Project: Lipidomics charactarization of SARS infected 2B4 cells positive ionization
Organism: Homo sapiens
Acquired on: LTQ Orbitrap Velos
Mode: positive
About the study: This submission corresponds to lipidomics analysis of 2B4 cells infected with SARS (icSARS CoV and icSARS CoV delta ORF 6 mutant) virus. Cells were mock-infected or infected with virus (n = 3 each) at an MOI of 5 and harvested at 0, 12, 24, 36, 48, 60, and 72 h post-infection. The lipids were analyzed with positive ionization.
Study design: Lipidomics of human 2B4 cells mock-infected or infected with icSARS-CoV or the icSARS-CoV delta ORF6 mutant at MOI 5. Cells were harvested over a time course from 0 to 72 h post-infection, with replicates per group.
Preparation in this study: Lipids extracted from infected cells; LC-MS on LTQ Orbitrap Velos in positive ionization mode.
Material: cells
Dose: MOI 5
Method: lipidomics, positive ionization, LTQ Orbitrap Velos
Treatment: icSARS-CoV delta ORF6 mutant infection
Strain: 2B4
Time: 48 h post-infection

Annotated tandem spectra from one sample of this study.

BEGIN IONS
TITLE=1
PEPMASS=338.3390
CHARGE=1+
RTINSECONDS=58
338.3385 100 C22H44NO+ (precursor)
303.3017 46 C22H39+
321.3122 43 C22H41O+
97.1004 25 C7H13+
111.1159 20 C8H15+
135.1154 19 C10H15+
95.0847 19 C7H11+
109.1003 16 C8H13+
114.0903 15 C6H12NO+
149.1312 15 C11H17+
128.1060 14 C7H14NO+
163.1464 14 C12H19+
121.1002 13 C9H13+
125.0951 11 C8H13O+
142.1215 10 C8H16NO+
100.0749 10 C5H10NO+
123.1157 10 C9H15+
301.9954 9
END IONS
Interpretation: C22H44NO+; most likely C22H43NO as [M+H]+. No structure assigned. Confidence 0.97.

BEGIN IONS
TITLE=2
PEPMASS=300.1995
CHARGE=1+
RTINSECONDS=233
133.0848 100 C6H13O3+ (*CCOCCOCCO)
283.1726 57 C12H27O7+
177.1105 26
156.9469 11
195.1211 10 C8H19O5+ (*OCCOCCOCCOCCO)
239.1469 9 C10H23O6+ (*OCCOCCOCCOCCOCCO)
END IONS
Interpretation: C12H26O7, seen as [M+NH4]+; assigned to Hexaethylene glycol, OCCOCCOCCOCCOCCOCCO. Class: Organooxygen compounds. Confidence 0.98.
Structure candidates for C12H26O7 [M+NH4]+, most likely first: Hexaethylene glycol, OCCOCCOCCOCCOCCOCCO (0.98); not listed (0.02)

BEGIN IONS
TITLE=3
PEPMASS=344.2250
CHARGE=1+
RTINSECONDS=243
133.0849 100 C6H13O3+ (*CCOCCOCCO)
327.1987 27 C14H31O8+
326.0703 23
177.1106 21 C8H17O4+ (*CCOCCOCCOCCO)
283.1742 7
239.1469 3
268.9792 3
221.1390 2
195.1223 2
END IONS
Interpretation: C14H30O8, seen as [M+NH4]+; assigned to heptaethylene glycol, OCCOCCOCCOCCOCCOCCOCCO. Class: Organooxygen compounds. Confidence 0.97.
Structure candidates for C14H30O8 [M+NH4]+, most likely first: heptaethylene glycol, OCCOCCOCCOCCOCCOCCOCCO (0.97); not listed (0.03)

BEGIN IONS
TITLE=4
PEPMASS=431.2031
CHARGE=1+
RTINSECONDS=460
119.0847 100 C9H11+
135.0794 58 C9H11O+
107.0848 18 C8H11+
98.9835 11
158.9627 9
133.0638 5 C9H9O+
413.0735 4
208.9516 2
361.0231 2
311.2924 2
END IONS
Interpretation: Ion formula C24H31O7+; adduct and structure open. Confidence 0.98.

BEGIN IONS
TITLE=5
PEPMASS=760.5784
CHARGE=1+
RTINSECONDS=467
183.9998 100 C3H7NO6P+
606.5524 78 C35H77NO4P+
743.3754 55
742.4567 46
575.5726 43 C39H75O2+
505.1567 24
725.3370 16
281.0199 14
283.0281 13
717.3199 11
431.1276 10
503.1854 10
733.9130 10
429.2560 10
724.4351 9
282.0349 9 C8H13NO8P+
707.4601 9
661.5464 7 C38H78O6P+
END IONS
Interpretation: Ion formula C42H83NO8P+; adduct and structure open. Class: Glycerophospholipids. Confidence 0.95.

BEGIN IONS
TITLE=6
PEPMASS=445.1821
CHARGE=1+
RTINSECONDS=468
119.0845 100 C9H11+
149.0584 60 C9H9O2+
133.0637 24 C9H9O+
359.0253 8
131.0480 7 C9H7O+
341.0147 4
158.9629 3
END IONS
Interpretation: Ion formula C24H29O8+; adduct and structure open. Confidence 0.99.

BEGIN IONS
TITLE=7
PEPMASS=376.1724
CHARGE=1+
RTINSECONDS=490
91.0536 100 C7H7+
147.0640 67 C6H11O4+
129.0536 24 C6H9O3+
107.0482 22 C7H7O+
209.1152 20 C12H17O3+
191.1049 17 C12H15O2+
111.0428 10 C6H7O2+
226.1788 7
105.0323 7 C7H5O+
340.2472 7
328.9175 5
282.8881 5
267.8887 5
213.8603 5
251.1024 5
END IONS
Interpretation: Best ion formula, uncertain: C20H26NO6+. Confidence 0.84.

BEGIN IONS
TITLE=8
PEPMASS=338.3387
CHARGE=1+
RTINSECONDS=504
338.3388 100 C22H44NO+ (precursor)
303.3023 46 C22H39+
321.3124 42 C22H41O+
97.1005 25 C7H13+
135.1156 22 C10H15+
111.1159 18 C8H15+
149.1313 18 C11H17+
267.1907 17
221.1493 16
109.1004 16 C8H13+
95.0849 16 C7H11+
114.0905 15 C6H12NO+
128.1060 14 C7H14NO+
121.1002 13 C9H13+
163.1469 12 C12H19+
123.1160 11 C9H15+
142.1215 10 C8H16NO+
100.0750 9 C5H10NO+
END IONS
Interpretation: C22H44NO+; most likely C22H43NO as [M+H]+. No structure assigned. Class: Fatty Acyls. Confidence 0.96.

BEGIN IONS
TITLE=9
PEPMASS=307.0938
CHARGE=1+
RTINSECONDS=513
307.0939 100 C19H15O4+ (precursor)
121.0274 55 C7H5O2+
213.0528 25 C13H9O3+
251.0447 2
237.1075 1
END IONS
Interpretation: C19H15O4+; most likely C19H14O4 as [M+H]+. No structure assigned. Confidence 0.92.
Structure candidates for C19H14O4 [M+H]+, most likely first: O=C(c1ccc(O)cc1)c1ccc(O)cc1-c1ccc(O)cc1 (0.16); [4-(4-hydroxyphenoxy)phenyl]-(4-hydroxyphenyl)methanone, O=C(c1ccc(O)cc1)c1ccc(Oc2ccc(O)cc2)cc1 (0.04); not listed (0.80)

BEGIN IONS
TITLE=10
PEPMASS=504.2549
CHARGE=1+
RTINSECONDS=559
173.0946 100 C12H13O+
133.0637 65 C9H9O+
185.0793 54 C9H13O4+
203.0896 43 C9H15O5+
209.1155 37 C12H17O3+
335.1459 31 C18H23O6+
191.1050 27 C12H15O2+
353.1566 26 C18H25O7+
111.0431 19 C6H7O2+
469.2181 19 C27H33O7+
135.0793 13 C9H11O+
129.0536 12 C6H9O3+
305.1511 10
487.2286 9 C27H35O8+
451.2079 8 C27H31O6+
279.1203 7 C15H19O5+
319.1513 7 C18H23O5+
101.0589 7 C5H9O2+
END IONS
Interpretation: C27H38NO8+; most likely C27H34O8 as [M+NH4]+. No structure assigned. Confidence 0.98.
Structure candidates for C27H34O8 [M+NH4]+, most likely first: CC(C)(c1ccc(OCC(O)COC(=O)CCCCC(=O)O)cc1)c1ccc(OCC2CO2)cc1 (in silico) (0.18); not listed (0.82)

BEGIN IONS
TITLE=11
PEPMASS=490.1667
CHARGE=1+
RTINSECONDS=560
133.0636 100 C9H9O+
148.0505 24 C9H8O2+•
119.0845 18 C9H11+
149.0584 11 C9H9O2+
120.0559 8
135.0793 7 C9H11O+
281.1148 5 C18H17O3+
132.0558 5
111.0429 3
287.1090 3
151.0736 2
105.0688 2
279.1209 2
END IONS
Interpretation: Formula C24H24O10 ([M+NH4]+), rings plus double bonds: 13. No structure assigned.

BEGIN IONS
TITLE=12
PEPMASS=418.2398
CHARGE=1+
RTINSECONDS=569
201.1104 100 C10H17O4+
129.0536 51 C6H9O3+
111.0432 50 C6H7O2+
183.1001 36 C10H15O3+
101.0590 14 C5H9O2+
147.0639 9 C6H11O4+
255.1569 8 C14H23O4+
401.2139 4
311.1465 2
329.1568 2
END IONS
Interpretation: Ion formula C20H36NO8+; adduct and structure open. Confidence 1.00.

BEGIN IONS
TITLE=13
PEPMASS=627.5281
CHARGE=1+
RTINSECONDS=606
341.3018 100 C21H41O3+
95.0848 54 C7H11+
119.0846 34 C9H11+
109.1003 31 C8H13+
91.0535 26 C7H7+
133.1000 26 C10H13+
105.0689 23 C8H9+
93.0691 21 C7H9+
97.1004 20 C7H13+
203.1775 19 C15H23+
121.1001 18 C9H13+
627.5292 17 C41H71O4+ (precursor)
123.1158 15 C9H15+
107.0846 15 C8H11+
131.0844 13 C10H11+
147.1155 12 C11H15+
117.0689 9 C9H9+
135.1155 9 C10H15+
END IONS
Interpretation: C41H71O4+; most likely C41H72O5 as [M+H-H2O]+. No structure assigned. Confidence 0.95.

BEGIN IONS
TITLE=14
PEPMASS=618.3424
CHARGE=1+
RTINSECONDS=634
201.1104 100 C10H17O4+
183.1000 33 C10H15O3+
129.0536 32 C6H9O3+
111.0431 28 C6H7O2+
401.2137 20 C20H33O8+
255.1569 17 C14H23O4+
329.1566 13 C16H25O7+
147.0639 7 C6H11O4+
101.0589 7 C5H9O2+
311.1463 6 C16H23O6+
383.2032 5 C20H31O7+
END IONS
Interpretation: (AA-BD)3 cyclic, O=C1CCCCC(=O)OCCCCOC(=O)CCCCC(=O)OCCCCOC(=O)CCCCC(=O)OCCCCO1 or a close isomer (C30H48O12, [M+NH4]+). Confidence 0.93.
Structure candidates for C30H48O12 [M+NH4]+, most likely first: (AA-BD)3 cyclic, O=C1CCCCC(=O)OCCCCOC(=O)CCCCC(=O)OCCCCOC(=O)CCCCC(=O)OCCCCO1 (0.41); not listed (0.59)

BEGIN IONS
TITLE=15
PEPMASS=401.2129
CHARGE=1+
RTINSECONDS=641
201.1104 100 C10H17O4+
111.0432 62 C6H7O2+
129.0536 61 C6H9O3+
183.1001 47 C10H15O3+
101.0590 17 C5H9O2+
119.0846 14 C9H11+
255.1568 12 C14H23O4+
147.0640 10 C6H11O4+
215.1260 4
365.2268 4
187.0950 3
301.1156 2
283.1305 2
END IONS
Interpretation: Ion formula C20H33O8+; adduct and structure open. Confidence 1.00.

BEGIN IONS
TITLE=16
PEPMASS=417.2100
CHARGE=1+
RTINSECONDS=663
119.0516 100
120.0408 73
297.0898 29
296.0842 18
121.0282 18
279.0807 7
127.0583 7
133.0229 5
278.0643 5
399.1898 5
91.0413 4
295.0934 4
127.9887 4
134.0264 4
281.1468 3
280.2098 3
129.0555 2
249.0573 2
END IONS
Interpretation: No annotation.

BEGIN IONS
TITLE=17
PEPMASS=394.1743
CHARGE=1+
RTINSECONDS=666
227.0813 100 C12H16ClO2+ (*C(C)(C)c1ccc(OCC(O)CCl)cc1)
191.1049 69 C12H15O2+ (*C(C)(C)c1ccc(OCC2CO2)cc1)
135.0792 49 C9H11O+
161.0946 31 C11H13O+
347.2524 2
END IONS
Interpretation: Bisphenol A (3-chloro-2-hydroxypropyl) glycidyl ether, C21H25ClO4, [M+NH4]+, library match (level 2). SMILES CC(C)(c1ccc(OCC(O)CCl)cc1)c1ccc(OCC2CO2)cc1

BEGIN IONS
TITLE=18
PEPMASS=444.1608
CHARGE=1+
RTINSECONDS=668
427.1352 100 C23H23O8+
193.0480 74 C10H9O4+
359.0731 33 C18H15O8+
217.0841 26 C13H13O3+
341.0628 17 C18H13O7+
119.0847 15 C9H11+
149.0222 14 C8H5O3+
261.1101 10 C15H17O4+
120.0880 8
199.0738 4 C13H11O2+
END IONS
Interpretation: C23H26NO8+; most likely C23H22O8 as [M+NH4]+. No structure assigned. Confidence 0.99.
Structure candidates for C23H22O8 [M+NH4]+, most likely first: O=C1OCCCCCOC(=O)c2ccc(cc2)C(=O)OCCOC(=O)c2ccc1cc2 (in silico) (0.10); CC1(C)COC(=O)c2ccc(cc2)C(=O)OCCOC(=O)c2ccc(cc2)C(=O)OC1 (in silico) (0.07); not listed (0.83)

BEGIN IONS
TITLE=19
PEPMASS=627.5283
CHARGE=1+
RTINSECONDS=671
341.3019 100 C21H41O3+
95.0849 40 C7H11+
119.0846 29 C9H11+
109.1003 23 C8H13+
133.1001 21 C10H13+
627.5298 21 C41H71O4+ (precursor)
91.0536 20 C7H7+
105.0690 18 C8H9+
203.1774 17 C15H23+
123.1159 14 C9H15+
97.1004 14 C7H13+
93.0692 12 C7H9+
147.1158 10 C11H15+
395.3125 10 C24H43O4+
117.0689 10 C9H9+
107.0846 9 C8H11+
121.1003 9 C9H13+
131.0845 9 C10H11+
END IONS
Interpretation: C41H71O4+; most likely C41H72O5 as [M+H-H2O]+. No structure assigned. Confidence 0.95.

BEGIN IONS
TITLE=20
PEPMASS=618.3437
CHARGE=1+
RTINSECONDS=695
201.1105 100 C10H17O4+
255.1570 47 C14H23O4+
183.1001 29 C10H15O3+
401.2139 22 C20H33O8+
129.0536 13 C6H9O3+
111.0432 10 C6H7O2+
147.0640 4
455.2610 3
601.3184 3
101.0591 2
273.1675 2
END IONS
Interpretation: (AA-BD)3 cyclic, O=C1CCCCC(=O)OCCCCOC(=O)CCCCC(=O)OCCCCOC(=O)CCCCC(=O)OCCCCO1 or a close isomer (C30H48O12, [M+NH4]+). Confidence 0.92.
Structure candidates for C30H48O12 [M+NH4]+, most likely first: (AA-BD)3 cyclic, O=C1CCCCC(=O)OCCCCOC(=O)CCCCC(=O)OCCCCOC(=O)CCCCC(=O)OCCCCO1 (0.41); not listed (0.59)

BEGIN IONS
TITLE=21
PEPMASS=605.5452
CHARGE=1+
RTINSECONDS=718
95.0848 100 C7H11+
109.1003 63 C8H13+
97.1004 44 C7H13+
121.1001 38 C9H13+
135.1156 38 C10H15+
123.1158 24 C9H15+
93.0692 21 C7H9+
111.1158 20 C8H15+
107.0846 16 C8H11+
149.1310 15 C11H17+
133.0848 12
121.0638 8 C8H9O+
137.1311 8 C10H17+
233.1875 6 C16H25O+
265.2504 6 C18H33O+
247.2397 6 C18H31+
163.1468 5 C12H19+
605.5438 5 C39H73O4+ (precursor)
END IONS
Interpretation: Ion formula C39H73O4+; adduct and structure open. Class: Glycerolipids. Confidence 0.96.

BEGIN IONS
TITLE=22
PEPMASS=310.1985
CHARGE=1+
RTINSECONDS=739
265.1779 100 C16H25O3+
222.1188 36
254.1449 33
97.0641 25 C6H9O+
209.1156 18 C12H17O3+
221.1156 14 C13H17O3+
115.0381 12 C5H7O3+
225.1104 11 C12H17O4+
191.1051 9 C12H15O2+
253.1415 9 C14H21O4+
149.0948 6 C10H13O+
116.0415 5
194.1243 4
179.1055 4
278.1805 3
208.1036 3
163.1103 3
207.0997 3
END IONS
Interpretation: Ion formula C17H28NO4+; adduct and structure open. Confidence 1.00.

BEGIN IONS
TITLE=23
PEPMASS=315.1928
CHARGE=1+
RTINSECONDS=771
187.1102 100 C13H15O+
315.1926 54 C20H27O3+ (precursor)
269.1876 13 C19H25O+
227.1410 9 C16H19O+
199.1100 8 C14H15O+
213.1254 5 C15H17O+
147.0791 3 C10H11O+
145.0635 2 C10H9O+
273.1460 2 C17H21O3+
131.0844 2 C10H11+
END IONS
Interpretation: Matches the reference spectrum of 1,4a-dimethyl-9-oxo-7-propan-2-yl-3,4,10,10a-tetrahydro-2H-phenanthrene-1-carboxylic acid. Formula C20H26O3, ion [M+H]+, structure CC(C)c1ccc2c(c1)C(=O)CC1C(C)(C(=O)O)CCCC21C.

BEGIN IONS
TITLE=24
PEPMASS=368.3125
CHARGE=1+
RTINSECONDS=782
333.2757 100 C22H37O2+
351.2861 65 C22H39O3+
350.3021 11 C22H40NO2+
288.2867 10 C17H38NO2+
133.0636 10 C9H9O+
121.1001 5 C9H13+
315.2661 5 C22H35O+
95.0846 5 C7H11+
134.0669 5
109.1001 5 C8H13+
263.1984 5
175.0739 4
176.0768 4
305.2835 4
165.1265 4
149.1312 4
135.1157 4
123.1157 3
END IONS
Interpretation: C22H42NO3+; most likely C22H38O3 as [M+NH4]+. No structure assigned. Confidence 0.92.
Structure candidates for C22H38O3 [M+NH4]+, most likely first: 3,4-Dimethyl-5-pentyl-2-furanundecanoic acid, CCCCCc1oc(CCCCCCCCCCC(=O)O)c(C)c1C (0.11); 11-(5-hexyl-4-methylfuran-2-yl)undecanoic acid, CCCCCCc1oc(CCCCCCCCCCC(=O)O)cc1C (0.03); not listed (0.86)

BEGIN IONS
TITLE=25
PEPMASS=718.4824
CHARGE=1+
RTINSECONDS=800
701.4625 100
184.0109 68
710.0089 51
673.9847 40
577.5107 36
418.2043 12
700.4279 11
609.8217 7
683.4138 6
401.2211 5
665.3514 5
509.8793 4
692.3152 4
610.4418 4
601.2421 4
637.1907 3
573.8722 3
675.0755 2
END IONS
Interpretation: Unassigned.

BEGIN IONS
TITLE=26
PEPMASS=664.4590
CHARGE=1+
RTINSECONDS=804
133.0847 100 C6H13O3+
277.2138 79 C18H29O2+
233.1879 40 C16H25O+
165.0894 23 C10H13O2+
121.0637 21 C8H9O+
177.1103 20 C8H17O4+
103.0380 15 C4H7O3+
147.0790 14 C10H11O+
131.0691 9 C6H11O3+
209.1156 9 C12H17O3+
259.2032 7 C18H27O+
321.2397 7 C20H33O3+
191.1048 6 C12H15O2+
149.0947 6 C10H13O+
163.1109 4 C11H15O+
193.1203 4 C12H17O2+
175.0950 4 C8H15O4+
167.1049 4 C10H15O2+
END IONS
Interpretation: C34H66NO11+; most likely C34H62O11 as [M+NH4]+. No structure assigned. Class: Benzene and substituted derivatives. Confidence 0.97.
Structure candidates for C34H62O11 [M+NH4]+, most likely first: Oxtoxynol-10, CC(C)(C)CC(C)(C)c1ccc(OCCOCCOCCOCCOCCOCCOCCOCCOCCOCCO)cc1 (0.47); CCCCCCCCc1ccc(OCCOCCOCCOCCOCCOCCOCCOCCOCCOCCO)cc1 (0.09); CCCCCC(C)(C)c1ccc(OCCOCCOCCOCCOCCOCCOCCOCCOCCOCCO)cc1 (0.03); not listed (0.41)

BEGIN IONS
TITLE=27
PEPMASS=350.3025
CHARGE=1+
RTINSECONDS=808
333.2763 100 C22H37O2+
350.3015 60 C22H40NO2+ (precursor)
305.2816 10 C21H37O+
250.1475 8
249.1440 7
315.2662 7 C22H35O+
193.1572 6 C13H21O+
135.1157 6 C10H15+
121.1003 5 C9H13+
280.1574 5
95.0849 5 C7H11+
147.1157 5 C11H15+
332.2917 4 C22H38NO+
235.1671 4 C15H23O2+
109.1004 4
279.1540 4
175.1467 4
149.1315 4
END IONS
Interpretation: C22H40NO2+ fits the precursor and fragments; [M+H]+ of C22H39NO2. Structure not assigned.

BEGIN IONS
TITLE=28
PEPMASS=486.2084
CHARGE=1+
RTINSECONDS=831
401.1195 100 C21H21O8+
235.0945 54 C13H15O4+
469.1819 23 C26H29O8+
383.1095 13 C21H19O7+
149.0219 12 C8H5O3+
199.0737 11 C13H11O2+
217.0839 9 C13H13O3+
303.1567 7 C18H23O4+
433.1605 3
END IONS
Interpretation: Best ion formula, uncertain: C26H32NO8+. Confidence 0.81.

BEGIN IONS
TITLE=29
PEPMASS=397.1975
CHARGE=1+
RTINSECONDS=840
119.0846 100 C9H11+
135.0793 83 C9H11O+
207.1000 47 C12H15O3+
133.0638 43 C9H9O+
101.0226 25 C4H5O3+
107.0847 15 C8H11+
95.0485 12 C6H7O+
129.0536 11 C6H9O3+
149.0948 9 C10H13O+
111.0432 9 C6H7O2+
199.1102 8 C14H15O+
263.1256 8 C15H19O4+
161.0948 8 C11H13O+
145.0999 8 C11H13+
171.1154 7 C13H15+
157.1000 6 C12H13+
133.0998 5 C10H13+
113.0589 5 C6H9O2+
END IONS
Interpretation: Best ion formula, uncertain: C24H29O5+. Confidence 0.58.
